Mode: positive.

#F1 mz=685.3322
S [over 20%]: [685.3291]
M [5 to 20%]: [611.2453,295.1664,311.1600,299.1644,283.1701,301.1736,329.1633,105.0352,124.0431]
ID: Ion formula C36H49N2O11+; adduct and structure open. Another ion of the same compound would help confirm this. RT 4.1 min.
Assigned peaks: 685.3291: precursor | 611.2453: C33H39O11+ loss of C3H10N2 | 329.1633: C22H21N2O+ | 301.1736: C14H25N2O5+ | 299.1644: C19H23O3+ | 283.1701: C19H23O2+

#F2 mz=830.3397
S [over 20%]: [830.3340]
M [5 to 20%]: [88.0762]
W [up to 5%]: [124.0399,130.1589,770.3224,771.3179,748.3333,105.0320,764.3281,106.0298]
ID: Likely formula C43H53NO14 ([M+Na]+, ion C43H53NNaO14+). Another ion of the same compound would help confirm this. RT 4.2 min.
Assigned peaks: 830.3340: precursor | 130.1589: C8H20N+ | 124.0399: C6H6NO2+ | 106.0298: C6H4NO+ | 88.0762: C4H10NO+

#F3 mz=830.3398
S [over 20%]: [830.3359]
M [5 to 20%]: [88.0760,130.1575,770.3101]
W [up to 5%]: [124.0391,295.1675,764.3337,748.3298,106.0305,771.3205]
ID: Likely formula C43H53NO14 ([M+Na]+, ion C43H53NNaO14+). Another ion of the same compound would help confirm this. RT 4.2 min.
Assigned peaks: 830.3359: precursor | 770.3101: C41H49NNaO12+ loss of C2H4O2 | 130.1575: C8H20N+ | 124.0391: C6H6NO2+ | 88.0760: C4H10NO+

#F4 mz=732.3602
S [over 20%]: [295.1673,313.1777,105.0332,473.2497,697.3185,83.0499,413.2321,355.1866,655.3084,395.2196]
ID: Ion formula C38H54NO13+; adduct and structure open. RT 4.1 min.
Assigned peaks: 697.3185: C38H49O12+ loss of H2O + NH3 | 655.3084: C36H47O11+ loss of C2H7NO2 | 473.2497: C27H37O7+ | 395.2196: C25H31O4+ | 355.1866: C22H27O4+ | 313.1777: C20H25O3+ | 295.1673: C20H23O2+ | 105.0332: C7H5O+ | 83.0499: C5H7O+

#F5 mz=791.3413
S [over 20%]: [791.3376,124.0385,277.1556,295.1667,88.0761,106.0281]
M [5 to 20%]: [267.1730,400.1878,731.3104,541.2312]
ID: Likely formula C42H50N2O13 ([M+H]+, ion C42H51N2O13+). RT 4.1 min.
Assigned peaks: 791.3376: precursor | 731.3104: C40H47N2O11+ loss of C2H4O2 | 400.1878: C26H26NO3+ | 267.1730: C19H23O+ | 124.0385: C6H6NO2+ | 106.0281: C6H4NO+ | 88.0761: C4H10NO+

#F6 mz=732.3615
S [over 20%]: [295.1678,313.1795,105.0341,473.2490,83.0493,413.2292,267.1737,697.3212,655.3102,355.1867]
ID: Ion formula C38H54NO13+; adduct and structure open. RT 4.2 min.
Assigned peaks: 697.3212: C38H49O12+ loss of H2O + NH3 | 655.3102: C36H47O11+ loss of C2H7NO2 | 473.2490: C27H37O7+ | 413.2292: C25H33O5+ | 355.1867: C22H27O4+ | 313.1795: C20H25O3+ | 295.1678: C20H23O2+ | 267.1737: C19H23O+ | 105.0341: C7H5O+ | 83.0493: C5H7O+

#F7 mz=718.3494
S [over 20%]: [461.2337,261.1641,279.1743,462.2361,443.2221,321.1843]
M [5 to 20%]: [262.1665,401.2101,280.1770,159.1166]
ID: Ion formula C37H52NO13+; adduct and structure open. Likely class: Prenol lipids. RT 4.1 min.
Assigned peaks: 443.2221: C22H35O9+ | 401.2101: C27H29O3+ | 321.1843: C22H25O2+ | 279.1743: C20H23O+ | 261.1641: C20H21+ | 159.1166: C12H15+

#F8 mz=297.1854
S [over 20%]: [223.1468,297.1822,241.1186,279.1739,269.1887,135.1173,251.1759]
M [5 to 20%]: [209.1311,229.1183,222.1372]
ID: Ion formula probably C20H25O2+. RT 4.1 min.
Assigned peaks: 297.1822: precursor | 279.1739: C20H23O+ loss of H2O | 269.1887: C19H25O+ loss of CO | 251.1759: C19H23+ loss of CH2O2 | 223.1468: C17H19+ loss of C3H6O2 | 209.1311: C16H17+ loss of C4H8O2 | 135.1173: C10H15+

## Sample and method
Source: Euphorbia peplus
Mass spectrometer: Maxis II q-TOF
Preparation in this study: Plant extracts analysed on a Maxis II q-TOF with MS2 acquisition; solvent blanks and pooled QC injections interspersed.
Title: Various plant parts
